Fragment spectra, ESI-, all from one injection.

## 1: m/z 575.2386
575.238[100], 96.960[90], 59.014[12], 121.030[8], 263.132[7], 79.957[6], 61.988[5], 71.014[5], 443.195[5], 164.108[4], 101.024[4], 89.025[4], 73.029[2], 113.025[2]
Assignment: Fragments: 96.960 HO4S-, 59.014 C2H3O2-. C33H36FN2O4S- fits the precursor and fragments; [M-H]- of C33H37FN2O4S. Structure not assigned. CE 27.5.

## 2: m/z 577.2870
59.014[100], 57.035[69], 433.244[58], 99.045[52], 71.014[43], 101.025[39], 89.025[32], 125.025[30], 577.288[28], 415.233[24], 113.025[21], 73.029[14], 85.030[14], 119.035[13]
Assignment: Assigned ions: 59.014 C2H3O2-, 57.035 C3H5O-. Composition C27H45O13-; not identified further. CE 27.5.

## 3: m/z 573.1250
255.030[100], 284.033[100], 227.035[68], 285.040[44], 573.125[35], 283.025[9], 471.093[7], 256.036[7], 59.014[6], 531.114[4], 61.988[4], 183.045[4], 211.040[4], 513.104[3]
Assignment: Peaks explained: 471.093 C23H19O11-, 285.040 C15H9O6-, 227.035 C13H7O4-. C27H25O14-; most likely C27H26O14 as [M-H]-. No structure assigned. Class: Flavonoids. CE 27.5.

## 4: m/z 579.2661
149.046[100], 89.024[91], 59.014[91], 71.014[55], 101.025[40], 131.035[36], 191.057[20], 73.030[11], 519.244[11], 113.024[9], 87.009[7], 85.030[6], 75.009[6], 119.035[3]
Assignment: Main product ions: 149.046 C5H9O5-, 131.035 C5H7O4-, 101.025 C4H5O3-, 89.024 C3H5O3-, 71.014 C3H3O2-, 59.014 C2H3O2-. Composition C26H43O14-; not identified further. CE 27.5.

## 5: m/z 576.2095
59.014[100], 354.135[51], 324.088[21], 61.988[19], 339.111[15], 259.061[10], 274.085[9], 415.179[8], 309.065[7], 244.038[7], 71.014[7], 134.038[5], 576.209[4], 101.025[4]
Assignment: Fragment formulas: 354.135 C20H20NO5-, 324.088 C18H14NO5-, 259.061 C14H11O5-, 101.025 C4H5O3-, 71.014 C3H3O2-, 59.014 C2H3O2-. Composition C28H34NO12-; not identified further. CE 27.5.

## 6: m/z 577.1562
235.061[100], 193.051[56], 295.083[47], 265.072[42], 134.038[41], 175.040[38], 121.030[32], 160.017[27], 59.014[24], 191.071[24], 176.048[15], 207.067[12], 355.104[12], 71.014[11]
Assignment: Fragments: 295.083 C14H15O7-, 265.072 C13H13O6-, 235.061 C12H11O5-, 193.051 C10H9O4-. C27H29O14-; most likely C27H30O14 as [M-H]-. No structure assigned. CE 27.5.

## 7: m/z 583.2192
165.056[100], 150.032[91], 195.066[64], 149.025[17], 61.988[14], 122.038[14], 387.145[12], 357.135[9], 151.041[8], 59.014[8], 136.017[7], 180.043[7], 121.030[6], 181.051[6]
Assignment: Fragments: 387.145 C21H23O7-, 195.066 C10H11O4-, 165.056 C9H9O3-, 149.025 C8H5O3-. Composition C31H35O11-; not identified further. Class: Furanoid lignans. CE 27.5.

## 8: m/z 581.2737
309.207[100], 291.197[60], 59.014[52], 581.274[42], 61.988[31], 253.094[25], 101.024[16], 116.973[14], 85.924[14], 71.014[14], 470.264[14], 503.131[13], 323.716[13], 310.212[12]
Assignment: Fragments: 309.207 C18H29O4-, 291.197 C18H27O3-, 59.014 C2H3O2-. Composition C27H46ClO11-; not identified further. CE 27.5.

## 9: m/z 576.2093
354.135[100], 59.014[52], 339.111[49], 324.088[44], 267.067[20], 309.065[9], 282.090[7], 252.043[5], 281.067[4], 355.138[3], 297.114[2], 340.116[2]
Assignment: Fragments: 354.135 C20H20NO5-, 324.088 C18H14NO5-, 281.067 C13H13O7-, 267.067 C16H11O4-, 59.014 C2H3O2-. Composition C28H34NO12-; not identified further. CE 27.5.

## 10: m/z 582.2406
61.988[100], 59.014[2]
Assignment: Formula only (level 4): ion C24H40NO15-; adduct uncertain. CE 27.5.

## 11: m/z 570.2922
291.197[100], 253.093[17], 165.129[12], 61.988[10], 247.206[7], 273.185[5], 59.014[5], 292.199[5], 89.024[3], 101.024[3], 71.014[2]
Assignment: Fragment formulas: 291.197 C18H27O3-, 253.093 C9H17O8-, 165.129 C11H17O-. Formula only (level 4): ion C28H44NO11-; adduct uncertain. CE 27.5.

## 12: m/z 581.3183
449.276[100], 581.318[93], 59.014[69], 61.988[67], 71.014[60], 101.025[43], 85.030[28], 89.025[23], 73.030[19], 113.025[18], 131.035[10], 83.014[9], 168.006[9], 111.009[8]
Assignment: Fragment formulas: 449.276 C22H41O9-, 59.014 C2H3O2-. Composition C27H49O13-; not identified further. CE 27.5.

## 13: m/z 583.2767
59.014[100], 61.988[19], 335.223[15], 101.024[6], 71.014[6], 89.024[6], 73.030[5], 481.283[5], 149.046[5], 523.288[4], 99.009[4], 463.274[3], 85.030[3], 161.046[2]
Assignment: Fragments: 335.223 C20H31O4-, 59.014 C2H3O2-. Composition C29H43O12-; not identified further. CE 27.5.

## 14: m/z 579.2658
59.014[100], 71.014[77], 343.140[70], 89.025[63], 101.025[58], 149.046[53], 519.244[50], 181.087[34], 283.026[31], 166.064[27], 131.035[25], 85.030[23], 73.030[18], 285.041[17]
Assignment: Main product ions: 343.140 C16H23O8-, 71.014 C3H3O2-, 59.014 C2H3O2-. Composition C26H43O14-; not identified further. CE 27.5.

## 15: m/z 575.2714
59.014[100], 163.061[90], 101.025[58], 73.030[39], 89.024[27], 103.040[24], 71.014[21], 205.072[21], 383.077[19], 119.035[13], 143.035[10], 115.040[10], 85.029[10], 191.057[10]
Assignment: Main product ions: 163.061 C6H11O5-, 101.025 C4H5O3-, 59.014 C2H3O2-. Composition C27H43O13-; not identified further. CE 27.5.

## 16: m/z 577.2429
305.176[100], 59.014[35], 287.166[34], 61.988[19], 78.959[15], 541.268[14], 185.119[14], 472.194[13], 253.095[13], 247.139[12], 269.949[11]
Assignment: Fragments: 305.176 C18H25O4-, 59.014 C2H3O2-. Composition C27H42ClO11-; not identified further. CE 27.5.

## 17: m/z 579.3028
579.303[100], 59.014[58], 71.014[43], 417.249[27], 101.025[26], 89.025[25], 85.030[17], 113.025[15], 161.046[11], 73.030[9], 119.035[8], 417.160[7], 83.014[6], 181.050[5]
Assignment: Fragments: 417.249 C21H37O8-, 101.025 C4H5O3-, 89.025 C3H5O3-, 85.030 C4H5O2-, 71.014 C3H3O2-, 59.014 C2H3O2-. C27H47O13-; most likely C27H48O13 as [M-H]-. No structure assigned. CE 27.5.

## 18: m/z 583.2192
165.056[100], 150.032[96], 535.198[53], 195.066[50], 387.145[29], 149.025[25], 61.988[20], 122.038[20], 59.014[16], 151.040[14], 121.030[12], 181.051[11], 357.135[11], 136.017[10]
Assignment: Composition C31H35O11-; not identified further. Class: Furanoid lignans. CE 27.5.

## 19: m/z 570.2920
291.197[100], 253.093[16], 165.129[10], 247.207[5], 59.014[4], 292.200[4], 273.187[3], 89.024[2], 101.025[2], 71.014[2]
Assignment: Fragment formulas: 291.197 C18H27O3-, 253.093 C9H17O8-, 165.129 C11H17O-. Level 4: C28H45NO11 | [M-H]-. CE 27.5.

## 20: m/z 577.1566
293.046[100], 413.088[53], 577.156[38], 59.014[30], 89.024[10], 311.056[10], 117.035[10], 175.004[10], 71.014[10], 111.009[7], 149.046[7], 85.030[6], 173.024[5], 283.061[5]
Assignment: Assigned ions: 413.088 C21H17O9-, 293.046 C17H9O5-. Vitexin-2''-O-rhamnoside, CC1OC(OC2C(c3c(O)cc(O)c4c(=O)cc(-c5ccc(O)cc5)oc34)OC(CO)C(O)C2O)C(O)C(O)C1O or a close isomer (C27H30O14, [M-H]-). CE 27.5.
Ranked candidates for C27H30O14 [M-H]-: Vitexin-2''-O-rhamnoside, CC1OC(OC2C(c3c(O)cc(O)c4c(=O)cc(-c5ccc(O)cc5)oc34)OC(CO)C(O)C2O)C(O)C(O)C1O 0.49; CC1OC(Oc2ccccc2-c2cc(=O)c3c(O)cc(O)c(C4OC(CO)C(O)C(O)C4O)c3o2)C(O)C(O)C1O 0.03; other 0.48

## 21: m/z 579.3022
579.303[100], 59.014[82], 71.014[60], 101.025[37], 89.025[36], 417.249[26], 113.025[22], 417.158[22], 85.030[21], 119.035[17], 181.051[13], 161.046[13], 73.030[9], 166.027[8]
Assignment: Peaks explained: 71.014 C3H3O2-, 59.014 C2H3O2-. C27H47O13-; most likely C27H48O13 as [M-H]-. No structure assigned. CE 27.5.

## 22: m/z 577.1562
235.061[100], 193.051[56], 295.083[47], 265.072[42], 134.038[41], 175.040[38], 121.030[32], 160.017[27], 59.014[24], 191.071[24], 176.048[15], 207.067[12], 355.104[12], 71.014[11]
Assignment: Assigned ions: 295.083 C14H15O7-, 265.072 C13H13O6-, 235.061 C12H11O5-, 193.051 C10H9O4-. C27H29O14-; most likely C27H30O14 as [M-H]-. No structure assigned. CE 27.5.

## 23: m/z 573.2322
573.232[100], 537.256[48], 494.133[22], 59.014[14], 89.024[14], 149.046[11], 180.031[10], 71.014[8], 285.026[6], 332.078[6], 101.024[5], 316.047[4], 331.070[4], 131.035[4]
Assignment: Fragments: 537.256 C24H41O13-, 59.014 C2H3O2-. C24H42ClO13-; most likely C24H42O13 as [M+Cl]-. No structure assigned. CE 27.5.

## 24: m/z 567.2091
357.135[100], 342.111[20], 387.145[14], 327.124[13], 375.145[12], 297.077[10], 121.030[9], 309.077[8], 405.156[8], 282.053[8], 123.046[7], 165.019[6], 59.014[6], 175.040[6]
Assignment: C27H35O13-; most likely C27H36O13 as [M-H]-. No structure assigned. Class: Lignan glycosides. CE 27.5.

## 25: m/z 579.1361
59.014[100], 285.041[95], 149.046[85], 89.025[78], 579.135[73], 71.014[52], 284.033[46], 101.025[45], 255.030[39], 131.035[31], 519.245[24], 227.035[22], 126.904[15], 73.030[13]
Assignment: Tentative composition C26H27O15-. CE 27.5.
Ranked candidates for C26H28O15 [M-H]-: O=c1c(OC2OC(COC3OCC(O)(CO)C3O)C(O)C(O)C2O)c(-c2ccc(O)cc2)oc2cc(O)cc(O)c12 0.10; other 0.90

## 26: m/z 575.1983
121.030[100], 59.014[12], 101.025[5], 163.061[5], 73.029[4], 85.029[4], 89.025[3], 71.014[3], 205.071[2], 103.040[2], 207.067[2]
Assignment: Fragments: 163.061 C6H11O5-, 121.030 C7H5O2-, 101.025 C4H5O3-, 73.029 C3H5O2-, 59.014 C2H3O2-. Composition C25H35O15-; not identified further. CE 27.5.

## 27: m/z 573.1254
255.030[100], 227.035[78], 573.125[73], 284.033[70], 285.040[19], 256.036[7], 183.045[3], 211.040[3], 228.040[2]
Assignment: Fragment formulas: 285.040 C15H9O6-, 227.035 C13H7O4-. C27H25O14-; most likely C27H26O14 as [M-H]-. No structure assigned. Class: Flavonoids. CE 27.5.

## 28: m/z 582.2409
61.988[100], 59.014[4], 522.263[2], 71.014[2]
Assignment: The ion is best explained as C24H40NO15-. CE 27.5.

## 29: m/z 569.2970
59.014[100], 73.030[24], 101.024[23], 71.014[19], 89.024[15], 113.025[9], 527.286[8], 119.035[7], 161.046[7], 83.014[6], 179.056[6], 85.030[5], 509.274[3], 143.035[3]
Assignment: Peaks explained: 101.024 C4H5O3-, 73.030 C3H5O2-, 71.014 C3H3O2-, 59.014 C2H3O2-. C29H46O11, [M-H]-, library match (level 2). SMILES C=C1C(OC2OC(CO)C(O)C(O)C2O)CC2C(C)(C)C(O)CCC2(C)C1CCC(C)=CCOC(=O)CC(=O)O Isomers are not excluded. Compound class: Lipids and lipid-like molecules / Prenol lipids. CE 27.5.

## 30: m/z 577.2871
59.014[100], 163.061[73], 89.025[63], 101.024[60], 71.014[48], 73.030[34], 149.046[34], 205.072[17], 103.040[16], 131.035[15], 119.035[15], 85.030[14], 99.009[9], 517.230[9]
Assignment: Main product ions: 163.061 C6H11O5-, 101.024 C4H5O3-, 89.025 C3H5O3-, 73.030 C3H5O2-, 71.014 C3H3O2-, 59.014 C2H3O2-. Composition C27H45O13-; not identified further. Class: Prenol lipids. CE 27.5.

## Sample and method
Species named by the depositors: Aconitum carmichaelii
Mass spectrometer: Q Exactive
Study: Reference metabolome of Aconitum carmichaelii, several tissues, redundant spectra removed
